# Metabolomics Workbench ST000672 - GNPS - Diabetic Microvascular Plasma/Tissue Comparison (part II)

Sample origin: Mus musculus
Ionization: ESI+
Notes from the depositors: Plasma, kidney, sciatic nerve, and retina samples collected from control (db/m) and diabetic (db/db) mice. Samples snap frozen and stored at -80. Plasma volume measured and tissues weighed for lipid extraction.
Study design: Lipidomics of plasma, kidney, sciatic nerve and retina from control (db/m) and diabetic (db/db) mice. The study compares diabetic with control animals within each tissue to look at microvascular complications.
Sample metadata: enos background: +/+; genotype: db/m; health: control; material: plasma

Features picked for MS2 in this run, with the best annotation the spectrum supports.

MsmsSpectrum(SpectrumId="F1", Pepmass=272.1848, Z="1+", RtSeconds=24, ions=[(57.072,3),(95.086,2),(109.102,7,"C8H13+"),(111.080,3),(125.096,4),(135.081,4,"C9H11O+"),(137.096,5,"C9H13O+"),(139.076,9,"C8H11O2+"),(149.132,11,"C11H17+"),(151.148,9,"C11H19+"),(167.143,9,"C11H19O+"),(191.142,4),(193.159,4),(195.138,96,"C12H19O2+"),(237.150,6,"C14H21O3+"),(255.160,100,"C14H23O4+"),(272.186,25,"C14H26NO4+ precursor")])
Call: Ion C14H26NO4+, likely [M+NH4]+ of C14H22O4; structure open.
Possible structures for C14H22O4 [M+NH4]+ (probability): CCC1(C(C)C)OC(=O)C(=C(C)OC(C)=O)C1C 0.17; CC(C)(C)CC(C)(C)C1=CC(=O)OC1CC(=O)O 0.06; CCC1(CC)OC(=O)C(=C(C)OC(C)=O)C1(C)C 0.05; something else 0.72

MsmsSpectrum(SpectrumId="F2", Pepmass=163.0749, Z="1+", RtSeconds=32, ions=[(51.030,7),(77.041,50),(105.034,100,"C7H5O+"),(107.090,3),(163.077,72,"C10H11O2+ precursor")])
Call: Composition C10H11O2+; not identified further. May be an in-source fragment.

MsmsSpectrum(SpectrumId="F3", Pepmass=239.1277, Z="1+", RtSeconds=32, ions=[(59.053,10),(77.040,11,"C6H5+"),(105.035,49,"C7H5O+"),(117.091,3),(123.043,2),(123.082,6),(163.075,100,"C10H11O2+"),(179.143,7),(221.191,2),(239.132,26)])
Call: Ion C13H19O4+, likely [M+H]+ of C13H18O4; structure open. Class: Benzene and substituted derivatives.
Possible structures for C13H18O4 [M+H]+ (probability): 1-(2-hydroxypropoxy)propan-2-yl benzoate, CC(O)COCC(C)OC(=O)c1ccccc1 0.30; 3-(3-hydroxypropoxy)propyl benzoate, O=C(OCCCOCCCO)c1ccccc1 0.12; 2-(2-hydroxypropoxy)propyl benzoate, CC(O)COC(C)COC(=O)c1ccccc1 0.06; 1-(1-hydroxypropan-2-yloxy)propan-2-yl benzoate, CC(CO)OCC(C)OC(=O)c1ccccc1 0.06; 2-(1-hydroxypropan-2-yloxy)propyl benzoate, CC(CO)OC(C)COC(=O)c1ccccc1 0.03; something else 0.43

MsmsSpectrum(SpectrumId="F4", Pepmass=315.1228, Z="1+", RtSeconds=39, ions=[(77.039,6,"C6H5+"),(105.035,12),(121.105,6),(149.060,100,"C9H9O2+"),(149.131,9),(194.958,11),(210.990,7),(234.229,8),(256.966,7),(262.218,7),(280.162,11),(297.166,9),(297.189,6),(297.254,13),(298.196,6),(298.242,12),(298.254,6),(315.123,7,"C18H19O5+ precursor")])
Call: Ion C18H19O5+, likely [M+H]+ of C18H18O5; structure open.
Possible structures for C18H18O5 [M+H]+ (probability): Diethylene glycol dibenzoate, O=C(OCCOCCOC(=O)c1ccccc1)c1ccccc1 0.37; something else 0.63

MsmsSpectrum(SpectrumId="F5", Pepmass=347.1644, Z="1+", RtSeconds=44, ions=[(91.056,11),(119.086,26,"C9H11+"),(165.069,8),(195.105,6),(213.126,9),(243.117,12,"C19H15+"),(258.141,12,"C20H18+•"),(269.138,6),(273.165,30,"C21H21+"),(277.163,10),(287.141,5),(291.176,39,"C21H23O+"),(301.160,14,"C22H21O+"),(314.137,14),(319.171,15,"C22H23O2+"),(329.155,51,"C23H21O2+"),(329.178,7),(347.167,100,"C23H23O3+ precursor")])
Call: Composition C23H23O3+; not identified further.

MsmsSpectrum(SpectrumId="F6", Pepmass=364.1906, Z="1+", RtSeconds=44, ions=[(91.056,3),(119.086,11,"C9H11+"),(213.127,4,"C15H17O+"),(243.117,4),(251.105,5),(258.141,5),(269.120,3),(273.164,16,"C21H21+"),(277.159,3),(291.174,17,"C21H23O+"),(301.159,8,"C22H21O+"),(303.177,3),(319.172,11,"C22H23O2+"),(329.154,44,"C23H21O2+"),(347.165,100,"C23H23O3+"),(364.190,25,"C23H26NO3+ precursor")])
Call: Composition C23H26NO3+; not identified further.

MsmsSpectrum(SpectrumId="F7", Pepmass=392.2546, Z="1+", RtSeconds=45, ions=[(57.073,3),(149.024,2),(150.029,1),(207.112,7,"C11H15N2O2+"),(224.140,7,"C11H18N3O2+"),(252.974,1),(271.939,2),(290.184,3),(308.197,46,"C16H26N3O3+"),(374.243,42,"C21H32N3O3+"),(375.239,1),(392.254,100,"C21H34N3O4+ precursor")])
Call: Ion C21H34N3O4+, likely [M+H]+ of C21H33N3O4; structure open. Class: Benzene and substituted derivatives.
Possible structures for C21H33N3O4 [M+H]+ (probability): CC(C)(C)C(=O)Nc1cc(NC(=O)C(C)(C)C)c(O)c(NC(=O)C(C)(C)C)c1 (in silico) 0.04; CC(C)CC(=O)Nc1cc(NC(=O)CC(C)C)c(O)c(NC(=O)CC(C)C)c1 (in silico) 0.04; CCCCC(=O)Nc1cc(NC(=O)CCCC)c(O)c(NC(=O)CCCC)c1 (in silico) 0.03; something else 0.89

MsmsSpectrum(SpectrumId="F8", Pepmass=409.2814, Z="1+", RtSeconds=45, ions=[(57.073,2),(207.114,6,"C11H15N2O2+"),(224.140,5,"C11H18N3O2+"),(308.198,38,"C16H26N3O3+"),(374.245,36,"C21H32N3O3+"),(392.255,100,"C21H34N3O4+"),(409.282,10,"C21H37N4O4+ precursor")])
Call: Tentative composition C21H37N4O4+.

MsmsSpectrum(SpectrumId="F9", Pepmass=294.2065, Z="1+", RtSeconds=50, ions=[(137.060,11,"C8H9O2+"),(161.096,13,"C11H13O+"),(165.055,15,"C9H9O3+"),(175.111,5,"C12H15O+"),(179.108,3),(193.124,9,"C12H17O2+"),(203.107,9),(221.117,100,"C13H17O3+"),(277.180,44,"C17H25O3+"),(294.208,26,"C17H28NO3+ precursor")])
Call: Composition C17H28NO3+; not identified further.

MsmsSpectrum(SpectrumId="F10", Pepmass=354.2061, Z="1+", RtSeconds=50, ions=[(91.056,12),(105.035,7,"C7H5O+"),(105.069,4),(119.087,85,"C9H11+"),(143.085,3),(145.102,8,"C11H13+"),(157.102,10,"C12H13+"),(175.077,13,"C11H11O2+"),(199.114,5,"C14H15O+"),(201.090,15),(233.131,5),(249.126,4),(273.166,5,"C21H21+"),(291.178,7),(301.159,4),(319.172,73,"C22H23O2+"),(337.179,100,"C22H25O3+"),(354.206,29,"C22H28NO3+ precursor")])
Call: Composition C22H28NO3+; not identified further.

MsmsSpectrum(SpectrumId="F11", Pepmass=316.2841, Z="1+", RtSeconds=52, ions=[(69.073,3),(81.073,3),(83.087,3),(95.087,5,"C7H11+"),(97.102,4),(109.102,4,"C8H13+"),(123.117,5,"C9H15+"),(149.134,3),(193.161,3),(235.245,4),(245.226,6,"C18H29+"),(253.254,6,"C17H33O+"),(263.237,14,"C18H31O+"),(281.248,100,"C18H33O2+"),(299.222,3),(299.257,39),(299.286,3),(316.286,11,"C18H38NO3+ precursor")])
Call: Ion C18H38NO3+, likely [M+NH4]+ of C18H34O3; structure open. Class: Fatty Acyls.
Possible structures for C18H34O3 [M+NH4]+ (probability): 10-Oxooctadecanoic acid, CCCCCCCCC(=O)CCCCCCCCC(=O)O 0.19; FA 18:1+1O, CCCCCCCCC1OC1CCCCCCCC(=O)O 0.13; 9-Oxooctadecanoic acid, CCCCCCCCCC(=O)CCCCCCCC(=O)O 0.10; 8-oxo-octadecanoic acid, CCCCCCCCCCC(=O)CCCCCCC(=O)O 0.03; 12-Oxooctadecanoic acid, CCCCCCC(=O)CCCCCCCCCCC(=O)O 0.03; something else 0.52

MsmsSpectrum(SpectrumId="F12", Pepmass=400.3426, Z="1+", RtSeconds=59, ions=[(88.113,100,"C5H14N+"),(95.087,6,"C7H11+"),(100.114,9),(102.128,5,"C6H16N+"),(123.118,9,"C9H15+"),(137.098,5,"C9H13O+"),(169.087,6,"C9H13O3+"),(195.139,6,"C12H19O2+"),(239.131,12),(271.152,18),(299.151,14),(340.224,9),(365.305,27,"C23H41O3+"),(383.233,5),(383.274,39),(383.303,5),(383.322,12),(400.342,42,"C23H46NO4+ precursor")])
Call: Composition C23H46NO4+; not identified further.
